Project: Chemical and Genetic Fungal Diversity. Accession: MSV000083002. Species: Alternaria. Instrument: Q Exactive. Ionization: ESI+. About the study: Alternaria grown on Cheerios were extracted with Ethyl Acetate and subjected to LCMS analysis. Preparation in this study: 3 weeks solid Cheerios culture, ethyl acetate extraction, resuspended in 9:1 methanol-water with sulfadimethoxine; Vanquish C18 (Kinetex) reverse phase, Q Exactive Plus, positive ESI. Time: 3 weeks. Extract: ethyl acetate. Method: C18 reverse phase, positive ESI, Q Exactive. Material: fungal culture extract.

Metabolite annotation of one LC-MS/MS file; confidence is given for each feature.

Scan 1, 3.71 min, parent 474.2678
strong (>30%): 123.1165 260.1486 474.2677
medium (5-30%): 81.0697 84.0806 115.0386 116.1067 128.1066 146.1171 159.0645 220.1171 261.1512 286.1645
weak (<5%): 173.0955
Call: Ion C23H40NO9+, likely [M+H]+ of C23H39NO9; structure open. Likely class: Carboxylic acids and derivatives. Confidence 0.91.
Possible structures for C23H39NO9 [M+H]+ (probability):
22% COC(=O)CCC(=O)OCCOCCN1C(C)(C)CC(OC(=O)CCC(=O)OC)CC1(C)C (in silico)
78% none of these
Peaks:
474.2677 precursor
286.1645 C14H24NO5+
260.1486 C12H22NO5+
220.1171 C9H18NO5+
173.0955 C12H13O+
159.0645 C7H11O4+
146.1171 C7H16NO2+
128.1066 C7H14NO+
123.1165 C9H15+
116.1067 C6H14NO+
115.0386 C5H7O3+
84.0806 C5H10N+
81.0697 C6H9+

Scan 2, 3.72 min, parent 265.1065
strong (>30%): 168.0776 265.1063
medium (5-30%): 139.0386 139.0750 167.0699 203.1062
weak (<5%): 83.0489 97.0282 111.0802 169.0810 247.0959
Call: Composition C14H17O5+; not identified further. Likely class: Pyrans. Confidence 0.99.
Peaks:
265.1063 precursor
203.1062 C13H15O2+
168.0776 C9H12O3+•
167.0699 C9H11O3+
139.0750 C8H11O2+
139.0386 C7H7O3+
97.0282 C5H5O2+

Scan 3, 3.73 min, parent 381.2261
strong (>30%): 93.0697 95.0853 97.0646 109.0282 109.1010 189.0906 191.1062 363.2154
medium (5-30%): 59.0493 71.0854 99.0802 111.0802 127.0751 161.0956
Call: Composition C21H33O6+; not identified further. This ion alone may not settle the call. Confidence 0.96.
Peaks:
363.2154 C21H31O5+
191.1062 C12H15O2+
189.0906 C12H13O2+
161.0956 C11H13O+
127.0751 C7H11O2+
111.0802 C7H11O+
109.1010 C8H13+
109.0282 C6H5O2+
99.0802 C6H11O+
97.0646 C6H9O+
95.0853 C7H11+
93.0697 C7H9+
71.0854 C5H11+
59.0493 C3H7O+

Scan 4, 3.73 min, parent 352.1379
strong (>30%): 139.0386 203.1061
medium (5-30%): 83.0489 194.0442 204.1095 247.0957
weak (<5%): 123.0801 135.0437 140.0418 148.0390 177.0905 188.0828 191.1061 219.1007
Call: Tentative composition C17H22NO7+. Confidence 0.89.
Peaks:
247.0957 C14H15O4+
203.1061 C13H15O2+
194.0442 C9H8NO4+
177.0905 C11H13O2+
139.0386 C7H7O3+
135.0437 C8H7O2+
83.0489 C5H7O+

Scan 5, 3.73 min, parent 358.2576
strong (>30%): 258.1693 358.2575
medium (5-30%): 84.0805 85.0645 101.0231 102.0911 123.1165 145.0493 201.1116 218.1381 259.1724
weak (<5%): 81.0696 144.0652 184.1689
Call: Ion C19H36NO5+, likely [M+H]+ of C19H35NO5; structure open. Confidence 0.99.
Possible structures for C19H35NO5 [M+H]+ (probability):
20% CCCCOC(=O)CCC(=O)OCCN1C(C)(C)CC(O)CC1(C)C (in silico)
3% CC(C)COC(=O)CCC(=O)OCCN1C(C)(C)CC(O)CC1(C)C (in silico)
77% none of these
Peaks:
358.2575 precursor
258.1693 C13H24NO4+
218.1381 C10H20NO4+
201.1116 C10H17O4+
184.1689 C11H22NO+
145.0493 C6H9O4+
123.1165 C9H15+
102.0911 C5H12NO+
101.0231 C4H5O3+
85.0645 C5H9O+
84.0805 C5H10N+

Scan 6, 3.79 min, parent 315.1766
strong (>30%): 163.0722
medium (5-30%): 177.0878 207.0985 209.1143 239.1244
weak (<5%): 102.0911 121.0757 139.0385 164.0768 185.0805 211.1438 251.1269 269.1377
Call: Composition C12H23N6O4+; not identified further. This ion alone may not settle the call. Confidence 0.94.
Peaks:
239.1244 C9H15N6O2+
209.1143 C8H13N6O+
163.0722 C6H7N6+

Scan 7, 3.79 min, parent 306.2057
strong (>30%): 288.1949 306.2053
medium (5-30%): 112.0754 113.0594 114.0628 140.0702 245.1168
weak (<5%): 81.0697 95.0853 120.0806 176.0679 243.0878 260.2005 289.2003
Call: Composition C18H28NO3+; not identified further. Confidence 1.00.
Peaks:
306.2053 precursor
288.1949 C18H26NO2+
260.2005 C17H26NO+
140.0702 C7H10NO2+
120.0806 C8H10N+
113.0594 C6H9O2+
112.0754 C6H10NO+
95.0853 C7H11+
81.0697 C6H9+

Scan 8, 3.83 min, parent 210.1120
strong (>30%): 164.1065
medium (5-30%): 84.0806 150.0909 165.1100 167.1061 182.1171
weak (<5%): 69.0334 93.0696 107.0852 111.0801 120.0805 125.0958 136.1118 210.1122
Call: Composition C11H16NO3+; not identified further. Confidence 1.00.
Peaks:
210.1122 precursor
182.1171 C10H16NO2+
167.1061 C10H15O2+
164.1065 C10H14NO+
150.0909 C9H12NO+
107.0852 C8H11+
84.0806 C5H10N+
